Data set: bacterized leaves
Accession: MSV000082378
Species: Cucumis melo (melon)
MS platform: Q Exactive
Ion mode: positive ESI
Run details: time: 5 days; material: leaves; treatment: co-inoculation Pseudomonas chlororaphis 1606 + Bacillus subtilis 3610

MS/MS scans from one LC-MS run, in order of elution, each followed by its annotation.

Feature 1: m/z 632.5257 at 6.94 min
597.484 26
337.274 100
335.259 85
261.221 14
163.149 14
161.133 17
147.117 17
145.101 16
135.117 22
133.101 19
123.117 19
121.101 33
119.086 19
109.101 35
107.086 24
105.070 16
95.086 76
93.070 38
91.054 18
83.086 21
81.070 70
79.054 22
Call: Level 3: DG 18:2_18:3 | C39H66O5 | [M+NH4]+.
Assigned peaks: m/z 79.054 C6H7+; m/z 81.070 C6H9+; m/z 83.086 C6H11+; m/z 91.054 C7H7+; m/z 93.070 C7H9+; m/z 95.086 C7H11+; m/z 105.070 C8H9+; m/z 107.086 C8H11+; m/z 109.101 C8H13+; m/z 119.086 C9H11+; m/z 121.101 C9H13+; m/z 123.117 C9H15+; m/z 133.101 C10H13+; m/z 135.117 C10H15+; m/z 145.101 C11H13+; m/z 147.117 C11H15+; m/z 161.133 C12H17+; m/z 163.149 C12H19+; m/z 261.221 C18H29O+; m/z 335.259 C21H35O3+; m/z 337.274 C21H37O3+

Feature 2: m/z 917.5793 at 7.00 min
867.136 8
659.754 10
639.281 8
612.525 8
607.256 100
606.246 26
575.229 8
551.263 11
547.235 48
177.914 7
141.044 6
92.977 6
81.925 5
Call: Not annotated.

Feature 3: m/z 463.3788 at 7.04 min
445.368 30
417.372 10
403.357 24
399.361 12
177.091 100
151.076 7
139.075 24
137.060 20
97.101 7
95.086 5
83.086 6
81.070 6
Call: Composition C29H51O4+; not identified further. Estimated probability 0.94.
Assigned peaks: m/z 81.070 C6H9+; m/z 83.086 C6H11+; m/z 95.086 C7H11+; m/z 97.101 C7H13+; m/z 137.060 C8H9O2+; m/z 139.075 C8H11O2+; m/z 151.076 C9H11O2+; m/z 177.091 C11H13O2+; m/z 399.361 C28H47O+ (CH2O2 + H2O lost); m/z 403.357 C27H47O2+ (C2H4O2 lost); m/z 417.372 C28H49O2+ (CH2O2 lost); m/z 445.368 C29H49O3+ (H2O lost)

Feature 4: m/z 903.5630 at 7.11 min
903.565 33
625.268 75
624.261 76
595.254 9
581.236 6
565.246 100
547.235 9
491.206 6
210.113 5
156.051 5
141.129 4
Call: Unknown.

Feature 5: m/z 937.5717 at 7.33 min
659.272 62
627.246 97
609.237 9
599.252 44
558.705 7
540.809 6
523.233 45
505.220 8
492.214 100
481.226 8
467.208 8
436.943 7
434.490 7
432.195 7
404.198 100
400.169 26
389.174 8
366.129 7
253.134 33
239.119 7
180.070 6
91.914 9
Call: No annotation.

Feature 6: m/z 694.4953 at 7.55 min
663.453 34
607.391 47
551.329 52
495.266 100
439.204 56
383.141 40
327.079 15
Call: Unassigned.

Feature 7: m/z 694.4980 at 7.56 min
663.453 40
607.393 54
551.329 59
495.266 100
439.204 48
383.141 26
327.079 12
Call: Not annotated.

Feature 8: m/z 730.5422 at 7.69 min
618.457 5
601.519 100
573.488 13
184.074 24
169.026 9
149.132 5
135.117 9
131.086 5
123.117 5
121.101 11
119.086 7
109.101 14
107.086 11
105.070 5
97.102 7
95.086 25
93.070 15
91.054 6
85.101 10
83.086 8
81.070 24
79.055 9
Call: C40H77NO8P+; most likely C40H76NO8P as [M+H]+. No structure assigned. Class: Glycerophospholipids. Estimated probability 0.90.
Structure candidates for C40H73O8P [M+NH4]+, most likely first: CCC=CCC=CCC=CCCCCCCCC(=O)OC(COC(=O)CCCCCCCCCCCCCCCCC)COP(=O)(O)OC, p=0.19; other, p=0.81
Assigned peaks: m/z 79.055 C6H7+; m/z 81.070 C6H9+; m/z 83.086 C6H11+; m/z 85.101 C6H13+; m/z 91.054 C7H7+; m/z 93.070 C7H9+; m/z 95.086 C7H11+; m/z 97.102 C7H13+; m/z 105.070 C8H9+; m/z 107.086 C8H11+; m/z 109.101 C8H13+; m/z 119.086 C9H11+; m/z 121.101 C9H13+; m/z 123.117 C9H15+; m/z 131.086 C10H11+; m/z 135.117 C10H15+; m/z 149.132 C11H17+; m/z 169.026 C4H10O5P+; m/z 184.074 C5H15NO4P+; m/z 573.488 C37H65O4+ (C3H12NO4P lost); m/z 601.519 C39H69O4+ (CH8NO4P lost)

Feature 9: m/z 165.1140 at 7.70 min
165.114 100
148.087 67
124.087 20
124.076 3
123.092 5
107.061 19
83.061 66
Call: Composition C8H13N4+; not identified further. Estimated probability 1.00.
Assigned peaks: m/z 83.061 C4H7N2+ (C4H6N2 lost); m/z 107.061 C6H7N2+ (C2H6N2 lost); m/z 123.092 C7H11N2+ (CH2N2 lost); m/z 124.087 C6H10N3+ (C2H3N lost); m/z 148.087 C8H10N3+ (NH3 lost); m/z 165.114 precursor

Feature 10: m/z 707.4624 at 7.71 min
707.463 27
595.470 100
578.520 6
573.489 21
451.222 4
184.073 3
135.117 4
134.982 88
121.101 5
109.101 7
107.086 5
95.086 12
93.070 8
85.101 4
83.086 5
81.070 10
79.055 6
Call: C38H69NaO8P+; most likely C38H69O8P as [M+Na]+. No structure assigned. Class: Glycerophospholipids. Estimated probability 0.94.
Structure candidates for C38H69O8P [M+Na]+, most likely first: CCC=CCC=CCC=CCCCCCCCC(=O)OC(COC(=O)CCCCCCCCCCCCCCC)COP(=O)(O)OC, p=0.30; CCC=CCC=CCC=CCCCCCCCC(=O)OCC(COP(=O)(O)OC)OC(=O)CCCCCCCCCCCCCCC (in silico), p=0.04; CCCCC=CCC=CCCCCCCCC(=O)OC(COC(=O)CCCCCCCC=CCCCCCCC)COP(=O)(O)OC, p=0.03; other, p=0.63
Assigned peaks: m/z 79.055 C6H7+; m/z 81.070 C6H9+; m/z 83.086 C6H11+; m/z 93.070 C7H9+; m/z 95.086 C7H11+; m/z 107.086 C8H11+; m/z 109.101 C8H13+; m/z 121.101 C9H13+; m/z 134.982 CH5NaO4P+; m/z 451.222 C22H37NaO6P+; m/z 573.489 C37H65O4+ (CH4NaO4P lost); m/z 707.463 precursor

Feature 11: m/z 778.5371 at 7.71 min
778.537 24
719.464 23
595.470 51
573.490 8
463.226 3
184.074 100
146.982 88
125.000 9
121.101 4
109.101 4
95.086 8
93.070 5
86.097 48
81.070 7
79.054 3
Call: Composition C42H78NNaO8P+; not identified further. Class: Glycerophospholipids. Estimated probability 0.97.
Assigned peaks: m/z 81.070 C6H9+; m/z 86.097 C5H12N+; m/z 93.070 C7H9+; m/z 95.086 C7H11+; m/z 109.101 C8H13+; m/z 146.982 C2H5NaO4P+; m/z 573.490 C37H65O4+; m/z 719.464 C39H69NaO8P+ (C3H9N lost); m/z 778.537 precursor

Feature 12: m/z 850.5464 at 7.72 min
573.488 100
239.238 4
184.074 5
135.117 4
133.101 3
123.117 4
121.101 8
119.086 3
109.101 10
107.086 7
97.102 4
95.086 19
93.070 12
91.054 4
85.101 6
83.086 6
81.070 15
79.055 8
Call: Fragments are those of a phosphatidylinositol. Mass fits PI 34:3, C43H77O13P, as [M+NH4]+. Sum composition; the individual chains are not resolved.
Assigned peaks: m/z 79.055 C6H7+; m/z 81.070 C6H9+; m/z 83.086 C6H11+; m/z 85.101 C6H13+; m/z 93.070 C7H9+; m/z 95.086 C7H11+; m/z 107.086 C8H11+; m/z 109.101 C8H13+; m/z 121.101 C9H13+; m/z 135.117 C10H15+; m/z 573.488 C37H65O4+

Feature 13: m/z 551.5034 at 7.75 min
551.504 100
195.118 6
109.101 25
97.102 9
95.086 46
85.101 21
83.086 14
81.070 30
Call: Composition C35H67O4+; not identified further. Class: Glycerolipids. Estimated probability 0.96.
Assigned peaks: m/z 81.070 C6H9+; m/z 83.086 C6H11+; m/z 85.101 C6H13+; m/z 95.086 C7H11+; m/z 97.102 C7H13+; m/z 109.101 C8H13+; m/z 551.504 precursor
